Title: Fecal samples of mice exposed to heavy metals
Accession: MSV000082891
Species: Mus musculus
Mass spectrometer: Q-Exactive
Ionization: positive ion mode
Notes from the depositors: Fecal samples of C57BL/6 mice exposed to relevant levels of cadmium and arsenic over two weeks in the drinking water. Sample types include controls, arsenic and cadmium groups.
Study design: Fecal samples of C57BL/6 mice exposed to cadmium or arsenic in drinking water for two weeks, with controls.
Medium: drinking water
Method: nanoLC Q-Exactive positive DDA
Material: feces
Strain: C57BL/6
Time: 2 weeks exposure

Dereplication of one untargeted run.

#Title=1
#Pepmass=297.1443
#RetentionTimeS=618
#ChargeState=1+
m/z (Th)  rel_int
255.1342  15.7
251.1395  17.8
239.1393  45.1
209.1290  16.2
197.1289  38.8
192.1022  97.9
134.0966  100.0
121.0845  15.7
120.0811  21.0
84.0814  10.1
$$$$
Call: Likely formula C14H20N2O5 ([M+H]+, ion C14H21N2O5+). Likely class: Carboxylic acids and derivatives. Estimated probability 0.97.
Assigned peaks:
  255.1342 = C12H19N2O4+
  251.1395 = C13H19N2O3+
  239.1393 = C12H19N2O3+
  209.1290 = C11H17N2O2+
  197.1289 = C10H17N2O2+
  192.1022 = C11H14NO2+
  134.0966 = C9H12N+
  120.0811 = C8H10N+
  84.0814 = C5H10N+
Candidates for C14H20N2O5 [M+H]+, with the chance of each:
  CC(=O)NC(CCCCn1cccc1C(=O)CO)C(=O)O (in silico) 11%
  CC(=O)NC(CCCCn1c(C=O)ccc1CO)C(=O)O (in silico) 3%
  other 86%

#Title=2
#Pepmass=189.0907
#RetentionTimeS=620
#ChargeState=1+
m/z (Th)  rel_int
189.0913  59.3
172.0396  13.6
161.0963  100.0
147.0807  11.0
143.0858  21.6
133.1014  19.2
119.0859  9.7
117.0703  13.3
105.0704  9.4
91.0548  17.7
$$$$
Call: Ion formula C12H13O2+; adduct and structure open. Estimated probability 1.00.
Assigned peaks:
  189.0913 = C12H13O2+ (precursor)
  161.0963 = C11H13O+
  147.0807 = C10H11O+
  143.0858 = C11H11+
  133.1014 = C10H13+
  119.0859 = C9H11+
  117.0703 = C9H9+
  105.0704 = C8H9+
  91.0548 = C7H7+

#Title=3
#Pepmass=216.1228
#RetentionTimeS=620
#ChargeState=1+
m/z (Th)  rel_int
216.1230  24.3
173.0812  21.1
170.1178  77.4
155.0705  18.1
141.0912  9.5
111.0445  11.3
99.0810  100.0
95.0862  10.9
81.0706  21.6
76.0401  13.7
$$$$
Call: Likely formula C10H17NO4 ([M+H]+, ion C10H18NO4+). Likely class: Carboxylic acids and derivatives. Estimated probability 0.92.
Assigned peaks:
  216.1230 = C10H18NO4+ (precursor)
  173.0812 = C8H13O4+
  170.1178 = C9H16NO2+
  155.0705 = C8H11O3+
  141.0912 = C8H13O2+
  111.0445 = C6H7O2+
  99.0810 = C6H11O+
  95.0862 = C7H11+
  81.0706 = C6H9+
  76.0401 = C2H6NO2+
Candidates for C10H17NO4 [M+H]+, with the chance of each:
  CCCCCC(=O)CC(=O)NCC(=O)O (in silico) 19%
  other 81%

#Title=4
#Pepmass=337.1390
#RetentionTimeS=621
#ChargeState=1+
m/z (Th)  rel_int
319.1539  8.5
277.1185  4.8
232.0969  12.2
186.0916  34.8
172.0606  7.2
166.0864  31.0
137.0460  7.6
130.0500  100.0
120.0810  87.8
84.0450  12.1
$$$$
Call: Likely formula C16H20N2O6 ([M+H]+, ion C16H21N2O6+). Estimated probability 0.98.
Assigned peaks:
  277.1185 = C14H17N2O4+
  232.0969 = C13H14NO3+
  186.0916 = C12H12NO+
  172.0606 = C7H10NO4+
  166.0864 = C9H12NO2+
  137.0460 = C4H9O5+
  130.0500 = C5H8NO3+
  120.0810 = C8H10N+
  84.0450 = C4H6NO+
Candidates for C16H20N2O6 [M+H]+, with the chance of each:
  CC(=O)NC(CCC(=O)NC(Cc1ccccc1)C(=O)O)C(=O)O (in silico) 19%
  other 81%

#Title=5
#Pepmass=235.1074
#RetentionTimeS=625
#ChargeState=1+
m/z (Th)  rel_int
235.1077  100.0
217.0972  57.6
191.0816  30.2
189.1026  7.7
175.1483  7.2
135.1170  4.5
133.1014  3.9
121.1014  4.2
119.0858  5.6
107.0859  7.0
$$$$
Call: Ion formula C12H15N2O3+; adduct and structure open. Estimated probability 1.00.
Assigned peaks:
  235.1077 = C12H15N2O3+ (precursor)
  217.0972 = C12H13N2O2+
  191.0816 = C10H11N2O2+
  189.1026 = C11H13N2O+
  135.1170 = C10H15+
  133.1014 = C10H13+
  121.1014 = C9H13+
  119.0858 = C9H11+
  107.0859 = C8H11+

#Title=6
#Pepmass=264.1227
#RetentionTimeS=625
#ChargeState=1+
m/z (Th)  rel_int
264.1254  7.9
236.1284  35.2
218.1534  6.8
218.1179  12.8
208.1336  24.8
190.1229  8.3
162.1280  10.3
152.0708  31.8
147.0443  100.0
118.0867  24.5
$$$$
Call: Likely formula C14H17NO4 ([M+H]+, ion C14H18NO4+). Estimated probability 0.76.
Assigned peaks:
  264.1254 = C14H18NO4+ (precursor)
  236.1284 = C13H18NO3+
  218.1179 = C13H16NO2+
  208.1336 = C12H18NO2+
  190.1229 = C12H16NO+
  162.1280 = C11H16N+
  152.0708 = C8H10NO2+
  147.0443 = C9H7O2+
  118.0867 = C5H12NO2+

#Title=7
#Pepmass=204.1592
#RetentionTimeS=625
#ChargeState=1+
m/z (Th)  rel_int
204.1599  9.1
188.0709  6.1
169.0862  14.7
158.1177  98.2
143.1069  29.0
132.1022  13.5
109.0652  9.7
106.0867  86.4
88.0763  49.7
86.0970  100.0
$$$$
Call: Ion formula C10H22NO3+; adduct and structure open. Estimated probability 1.00.
Assigned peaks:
  204.1599 = C10H22NO3+ (precursor)
  158.1177 = C8H16NO2+
  143.1069 = C8H15O2+
  132.1022 = C6H14NO2+
  109.0652 = C7H9O+
  106.0867 = C4H12NO2+
  88.0763 = C4H10NO+
  86.0970 = C5H12N+

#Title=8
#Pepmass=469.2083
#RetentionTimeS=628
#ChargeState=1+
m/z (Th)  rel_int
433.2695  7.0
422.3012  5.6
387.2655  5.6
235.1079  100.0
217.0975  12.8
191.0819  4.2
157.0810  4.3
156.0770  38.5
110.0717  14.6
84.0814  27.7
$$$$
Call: Ion formula C24H29N4O6+; adduct and structure open. Estimated probability 0.95.
Assigned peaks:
  235.1079 = C12H15N2O3+
  217.0975 = C12H13N2O2+
  191.0819 = C10H11N2O2+
  156.0770 = C6H10N3O2+
  110.0717 = C5H8N3+
  84.0814 = C5H10N+
